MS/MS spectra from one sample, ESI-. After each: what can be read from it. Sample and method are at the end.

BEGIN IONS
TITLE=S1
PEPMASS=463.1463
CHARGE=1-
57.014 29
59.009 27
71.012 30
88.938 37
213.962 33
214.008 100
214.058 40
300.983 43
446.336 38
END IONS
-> Unknown. Elutes at 3.6 min. Collision energy 40.

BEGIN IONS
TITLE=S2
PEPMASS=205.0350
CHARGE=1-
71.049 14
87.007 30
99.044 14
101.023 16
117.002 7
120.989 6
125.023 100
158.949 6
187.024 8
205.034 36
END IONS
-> C7H10O7, seen as [M-H]-. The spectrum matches 2-methylcitrate, CC(C(=O)O)C(O)(CC(=O)O)C(=O)O (MSI level 2). Elutes at 3.6 min. Collision energy 40.
Peak formulas, by exact mass: 71.049 = C4H7O-; 87.007 = C3H3O3-; 99.044 = C5H7O2-; 101.023 = C4H5O3-; 125.023 = C6H5O3-; 187.024 = C7H7O6-; 205.034 = precursor

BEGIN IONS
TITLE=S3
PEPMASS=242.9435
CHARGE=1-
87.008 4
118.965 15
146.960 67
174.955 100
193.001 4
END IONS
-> No confident match or formula. Elutes at 4.0 min. Collision energy 40.

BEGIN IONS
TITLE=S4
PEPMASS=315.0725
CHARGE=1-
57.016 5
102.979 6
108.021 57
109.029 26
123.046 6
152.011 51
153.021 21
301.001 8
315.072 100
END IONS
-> [M-H]-, C13H16O9, O=C(O)c1cc(OC2OC(CO)C(O)C(O)C2O)ccc1O, gentisic acid 5-O-beta-glucoside [level 2] Regioisomers cannot be ruled out by MS2. Elutes at 4.0 min. Collision energy 40.
Peak formulas, by exact mass: 108.021 = C6H4O2-•; 109.029 = C6H5O2-; 152.011 = C7H4O4-•; 315.072 = precursor

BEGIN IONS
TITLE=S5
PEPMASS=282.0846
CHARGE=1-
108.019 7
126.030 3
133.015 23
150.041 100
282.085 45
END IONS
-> Neutral formula C10H13N5O5 ([M-H]-); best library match Guanosine, SMILES N=c1nc(O)c2ncn(C3OC(CO)C(O)C3O)c2[nH]1. Elutes at 4.1 min. Collision energy 40.
Peak formulas, by exact mass: 108.019 = C4H2N3O-; 126.030 = C4H4N3O2-; 150.041 = C5H4N5O- (piece *n1cnc2c(O)nc(=N)[nH]c21); 282.085 = precursor

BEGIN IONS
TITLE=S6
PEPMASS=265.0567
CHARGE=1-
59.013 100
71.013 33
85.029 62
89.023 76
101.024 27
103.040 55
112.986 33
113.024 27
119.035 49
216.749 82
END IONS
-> Composition C9H13O9-; not identified further. Confidence 0.98. Elutes at 4.5 min. Collision energy 40.
Peak formulas, by exact mass: 59.013 = C2H3O2-; 71.013 = C3H3O2-; 85.029 = C4H5O2-; 89.023 = C3H5O3-; 101.024 = C4H5O3-; 103.040 = C4H7O3-; 113.024 = C5H5O3-; 119.035 = C4H7O4-

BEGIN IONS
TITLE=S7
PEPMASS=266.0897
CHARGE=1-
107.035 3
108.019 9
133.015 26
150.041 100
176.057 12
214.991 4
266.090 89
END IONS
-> [M-H]-, C10H13N5O4, OC1CC(n2cnc3c(O)nc(=N)[nH]c32)OC1CO, 2'-Deoxyguanosine [level 2]. Elutes at 4.6 min. Collision energy 40.
Peak formulas, by exact mass: 108.019 = C4H2N3O-; 150.041 = C5H4N5O- (piece *n1cnc2c(O)nc(=N)[nH]c21); 176.057 = C7H6N5O-; 266.090 = precursor

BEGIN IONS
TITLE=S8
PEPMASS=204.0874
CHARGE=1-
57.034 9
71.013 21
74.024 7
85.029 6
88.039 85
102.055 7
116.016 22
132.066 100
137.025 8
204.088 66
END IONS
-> Composition C8H14NO5-; not identified further. Confidence 1.00. Elutes at 4.6 min. Collision energy 40.
Peak formulas, by exact mass: 57.034 = C3H5O-; 71.013 = C3H3O2-; 74.024 = C2H4NO2-; 85.029 = C4H5O2-; 88.039 = C3H6NO2-; 102.055 = C4H8NO2-; 132.066 = C5H10NO3-; 204.088 = precursor

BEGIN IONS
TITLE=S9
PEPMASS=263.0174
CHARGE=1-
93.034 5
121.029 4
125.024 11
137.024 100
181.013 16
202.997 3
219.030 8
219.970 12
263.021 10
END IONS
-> Composition C10H8NaO7-; not identified further. This ion alone may not settle the call. Confidence 0.92. Elutes at 4.7 min. Collision energy 40.
Peak formulas, by exact mass: 93.034 = C6H5O-; 121.029 = C7H5O2-; 125.024 = C6H5O3-; 137.024 = C7H5O3-; 181.013 = C8H5O5-

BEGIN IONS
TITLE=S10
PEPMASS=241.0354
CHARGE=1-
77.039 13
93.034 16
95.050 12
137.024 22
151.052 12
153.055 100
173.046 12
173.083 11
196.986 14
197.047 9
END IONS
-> Composition C10H9O7-; not identified further. Confidence 0.94. Elutes at 4.7 min. Collision energy 40.
Peak formulas, by exact mass: 77.039 = C6H5-; 93.034 = C6H5O-; 95.050 = C6H7O-; 137.024 = C7H5O3-; 153.055 = C8H9O3-

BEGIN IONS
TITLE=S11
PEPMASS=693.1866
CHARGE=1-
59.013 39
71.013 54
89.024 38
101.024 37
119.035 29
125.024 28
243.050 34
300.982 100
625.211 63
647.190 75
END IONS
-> Composition C26H38NaO20-; not identified further. This ion alone may not settle the call. Confidence 0.93. Elutes at 4.7 min. Collision energy 40.
Peak formulas, by exact mass: 59.013 = C2H3O2-; 71.013 = C3H3O2-; 89.024 = C3H5O3-; 101.024 = C4H5O3-; 119.035 = C4H7O4-; 125.024 = C6H5O3-; 243.050 = C10H11O7-

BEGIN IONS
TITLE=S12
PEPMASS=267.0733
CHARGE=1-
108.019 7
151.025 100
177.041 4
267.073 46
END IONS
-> Composition C10H11N4O5-; not identified further. Confidence 1.00. Elutes at 4.8 min. Collision energy 40.
Peak formulas, by exact mass: 108.019 = C4H2N3O-; 151.025 = C5H3N4O2-; 177.041 = C7H5N4O2-; 267.073 = precursor

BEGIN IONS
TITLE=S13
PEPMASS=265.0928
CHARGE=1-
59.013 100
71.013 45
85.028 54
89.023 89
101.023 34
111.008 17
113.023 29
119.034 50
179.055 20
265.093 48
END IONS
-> Likely formula C10H18O8 ([M-H]-, ion C10H17O8-). Class: Organooxygen compounds. Confidence 0.96. Elutes at 4.8 min. Collision energy 40.
Possible structures for C10H18O8 [M-H]- (probability): CC(C)(OC1OC(CO)C(O)C(O)C1O)C(=O)O (0.12); something else (0.88)
Peak formulas, by exact mass: 59.013 = C2H3O2-; 71.013 = C3H3O2-; 85.028 = C4H5O2-; 89.023 = C3H5O3-; 101.023 = C4H5O3-; 111.008 = C5H3O3-; 113.023 = C5H5O3-; 119.034 = C4H7O4-; 179.055 = C6H11O6-; 265.093 = precursor

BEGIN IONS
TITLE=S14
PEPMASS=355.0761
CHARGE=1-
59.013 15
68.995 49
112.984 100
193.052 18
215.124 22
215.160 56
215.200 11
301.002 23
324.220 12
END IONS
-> Likely formula C10H14N2O5 ([M+CF3COO]-, ion C12H14F3N2O7-). This ion alone may not settle the call. Confidence 0.91. Elutes at 4.8 min. Collision energy 40.
Peak formulas, by exact mass: 59.013 = C2H3O2-; 68.995 = CF3-; 112.984 = C2F3O2-

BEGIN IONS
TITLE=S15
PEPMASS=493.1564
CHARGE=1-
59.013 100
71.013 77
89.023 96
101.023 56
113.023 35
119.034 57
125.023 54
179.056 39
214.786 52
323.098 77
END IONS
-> Likely formula C20H30O14 ([M-H]-, ion C20H29O14-). Confidence 0.98. Elutes at 4.8 min. Collision energy 40.
Peak formulas, by exact mass: 59.013 = C2H3O2-; 71.013 = C3H3O2-; 89.023 = C3H5O3-; 101.023 = C4H5O3-; 113.023 = C5H5O3-; 119.034 = C4H7O4-; 125.023 = C6H5O3-; 179.056 = C6H11O6-

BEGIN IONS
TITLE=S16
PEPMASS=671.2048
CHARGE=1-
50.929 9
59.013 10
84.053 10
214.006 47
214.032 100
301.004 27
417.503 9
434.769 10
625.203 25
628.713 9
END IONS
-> Composition C26H39O20-; not identified further. This ion alone may not settle the call. Confidence 0.93. Elutes at 4.8 min. Collision energy 40.
Peak formulas, by exact mass: 59.013 = C2H3O2-; 301.004 = C7H9O13-

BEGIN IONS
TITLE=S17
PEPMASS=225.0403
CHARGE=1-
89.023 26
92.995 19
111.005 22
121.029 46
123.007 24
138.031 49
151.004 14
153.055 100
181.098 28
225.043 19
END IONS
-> Composition C10H9O6-; not identified further. Confidence 0.99. Elutes at 4.9 min. Collision energy 40.
Peak formulas, by exact mass: 89.023 = C3H5O3-; 121.029 = C7H5O2-; 138.031 = C7H6O3-•; 153.055 = C8H9O3-

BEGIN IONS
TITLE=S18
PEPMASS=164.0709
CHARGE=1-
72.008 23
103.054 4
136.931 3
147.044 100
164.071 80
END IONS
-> [M-H]- of C9H11NO2: Phenylalanine, NC(Cc1ccccc1)C(=O)O. Class: Carboxylic acids and derivatives. Confidence 0.97. Elutes at 4.9 min. Collision energy 40.
Possible structures for C9H11NO2 [M-H]- (probability): Phenylalanine, NC(Cc1ccccc1)C(=O)O (0.97); something else (0.03)
Peak formulas, by exact mass: 72.008 = C2H2NO2-; 103.054 = C8H7-; 147.044 = C9H7O2-; 164.071 = precursor

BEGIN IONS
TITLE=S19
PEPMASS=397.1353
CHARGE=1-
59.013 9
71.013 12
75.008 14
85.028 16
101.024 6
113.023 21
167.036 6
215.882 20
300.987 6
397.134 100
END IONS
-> Composition C15H25O12-; not identified further. Class: Organooxygen compounds. Confidence 1.00. Elutes at 4.9 min. Collision energy 40.
Peak formulas, by exact mass: 59.013 = C2H3O2-; 71.013 = C3H3O2-; 75.008 = C2H3O3-; 85.028 = C4H5O2-; 101.024 = C4H5O3-; 113.023 = C5H5O3-; 397.134 = precursor

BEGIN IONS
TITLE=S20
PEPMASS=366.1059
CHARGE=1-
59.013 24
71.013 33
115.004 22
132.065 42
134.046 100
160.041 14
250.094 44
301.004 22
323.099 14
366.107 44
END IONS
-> Composition C14H16N5O7-; not identified further. Confidence 0.98. Elutes at 4.9 min. Collision energy 40.
Peak formulas, by exact mass: 59.013 = C2H3O2-; 71.013 = C3H3O2-; 115.004 = C4H3O4-; 132.065 = C5H10NO3-; 134.046 = C5H4N5-; 250.094 = C12H14N2O4-•; 366.107 = precursor

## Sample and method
Sample origin: Triticum aestivum
MS platform: Thermo Q Exactive HF-X Orbitrap
Preparation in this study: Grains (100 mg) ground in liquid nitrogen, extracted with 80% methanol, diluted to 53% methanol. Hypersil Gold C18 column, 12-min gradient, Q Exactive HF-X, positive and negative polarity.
Study design: Two high-quality wheat cultivars with different processing quality were compared by untargeted metabolomics of mature grains. The design compares cultivar ZM7698 with ZM22 (the control), with six replicates each, in positive and negative ionisation modes.
This injection: extract: 80% methanol; method: negative polarity, C18; material: grain; strain: Zhoumai 22
Project: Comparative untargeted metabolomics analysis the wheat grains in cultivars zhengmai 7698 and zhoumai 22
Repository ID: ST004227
